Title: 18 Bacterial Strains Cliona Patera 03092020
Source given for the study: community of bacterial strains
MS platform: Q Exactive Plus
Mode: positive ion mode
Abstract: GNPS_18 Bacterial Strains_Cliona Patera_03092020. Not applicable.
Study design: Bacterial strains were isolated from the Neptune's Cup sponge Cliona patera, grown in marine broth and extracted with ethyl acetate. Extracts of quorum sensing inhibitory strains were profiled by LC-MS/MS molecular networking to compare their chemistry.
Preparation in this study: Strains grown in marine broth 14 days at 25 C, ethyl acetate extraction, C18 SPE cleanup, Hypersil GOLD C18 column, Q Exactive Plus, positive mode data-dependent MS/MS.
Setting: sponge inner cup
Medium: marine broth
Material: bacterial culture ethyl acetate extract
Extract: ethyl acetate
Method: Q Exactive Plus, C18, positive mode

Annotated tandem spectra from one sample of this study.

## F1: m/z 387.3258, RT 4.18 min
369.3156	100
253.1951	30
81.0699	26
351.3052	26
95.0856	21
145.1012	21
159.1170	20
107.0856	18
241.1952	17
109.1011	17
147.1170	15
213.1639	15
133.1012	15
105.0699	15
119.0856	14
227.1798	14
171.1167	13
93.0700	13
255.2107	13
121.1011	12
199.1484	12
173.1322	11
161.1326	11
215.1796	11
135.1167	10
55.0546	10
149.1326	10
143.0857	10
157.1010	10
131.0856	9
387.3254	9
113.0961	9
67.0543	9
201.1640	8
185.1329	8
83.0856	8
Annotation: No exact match. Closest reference: a known compound, CC(C)CCCC(C)C1CCC2C3CC4OC45CC(O)CCC5(C)C3CCC12C ([M+H]+ 403.3571), shifted by -16.0313 (-CH4). Formula C26H42O2, [M+H]+. Treat the relationship as a lead only.
Assigned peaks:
- 55.0546: C4H7+
- 67.0543: C5H7+
- 81.0699: C6H9+
- 83.0856: C6H11+
- 93.0700: C7H9+
- 95.0856: C7H11+
- 105.0699: C8H9+
- 107.0856: C8H11+
- 109.1011: C8H13+
- 119.0856: C9H11+
- 121.1011: C9H13+
- 131.0856: C10H11+
- 133.1012: C10H13+
- 135.1167: C10H15+
- 143.0857: C11H11+
- 145.1012: C11H13+
- 147.1170: C11H15+
- 149.1326: C11H17+
- 157.1010: C12H13+
- 159.1170: C12H15+
- 161.1326: C12H17+
- 171.1167: C13H15+
- 173.1322: C13H17+
- 185.1329: C14H17+
- 199.1484: C15H19+ loss of C11H24O2
- 201.1640: C15H21+ loss of C11H22O2
- 213.1639: C16H21+ loss of C10H22O2
- 215.1796: C16H23+ loss of C10H20O2
- 227.1798: C17H23+ loss of C9H20O2
- 241.1952: C18H25+ loss of C8H18O2
- 255.2107: C19H27+ loss of C7H16O2
- 351.3052: C26H39+ loss of 2 H2O
- 369.3156: C26H41O+ loss of H2O
- 387.3254: precursor

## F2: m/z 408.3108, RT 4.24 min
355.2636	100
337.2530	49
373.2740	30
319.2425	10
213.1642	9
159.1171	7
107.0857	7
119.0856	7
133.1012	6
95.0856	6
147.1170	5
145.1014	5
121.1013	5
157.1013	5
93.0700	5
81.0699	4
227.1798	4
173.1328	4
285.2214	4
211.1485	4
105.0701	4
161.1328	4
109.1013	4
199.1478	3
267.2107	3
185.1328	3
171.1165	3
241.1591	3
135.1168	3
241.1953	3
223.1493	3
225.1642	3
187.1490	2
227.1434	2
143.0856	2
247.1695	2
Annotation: The ion is C24H42NO4+. Confidence 1.00.
Assigned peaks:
- 81.0699: C6H9+
- 93.0700: C7H9+
- 95.0856: C7H11+
- 107.0857: C8H11+
- 119.0856: C9H11+
- 121.1013: C9H13+
- 133.1012: C10H13+
- 145.1014: C11H13+
- 147.1170: C11H15+
- 157.1013: C12H13+
- 159.1171: C12H15+
- 173.1328: C13H17+
- 213.1642: C16H21+ loss of C8H21NO4
- 319.2425: C24H31+ loss of H11NO4
- 337.2530: C24H33O+ loss of H9NO3
- 355.2636: C24H35O2+ loss of 2 H2O + NH3
- 373.2740: C24H37O3+ loss of H2O + NH3

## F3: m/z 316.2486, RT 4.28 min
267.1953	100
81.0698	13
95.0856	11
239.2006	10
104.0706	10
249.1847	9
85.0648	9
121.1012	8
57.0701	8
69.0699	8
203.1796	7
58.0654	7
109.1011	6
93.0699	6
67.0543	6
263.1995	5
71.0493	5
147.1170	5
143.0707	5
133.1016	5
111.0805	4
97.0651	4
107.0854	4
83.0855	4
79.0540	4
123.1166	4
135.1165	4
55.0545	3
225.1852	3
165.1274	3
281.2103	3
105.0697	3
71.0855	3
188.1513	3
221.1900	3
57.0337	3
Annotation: The ion is C17H34NO4+. Confidence 1.00.
Assigned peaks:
- 57.0701: C4H9+
- 67.0543: C5H7+
- 69.0699: C5H9+
- 71.0493: C4H7O+
- 81.0698: C6H9+
- 85.0648: C5H9O+
- 93.0699: C7H9+
- 95.0856: C7H11+
- 97.0651: C6H9O+
- 109.1011: C8H13+
- 111.0805: C7H11O+
- 121.1012: C9H13+ loss of C8H21NO4
- 133.1016: C10H13+ loss of C7H21NO4
- 143.0707: C7H11O3+ loss of C10H23NO
- 147.1170: C11H15+ loss of C6H19NO4
- 203.1796: C15H23+ loss of C2H11NO4
- 239.2006: C15H27O2+ loss of C2H7NO2
- 249.1847: C16H25O2+ loss of CH9NO2
- 263.1995: C17H27O2+ loss of 2 H2O + NH3
- 267.1953: C16H27O3+ loss of CH7NO
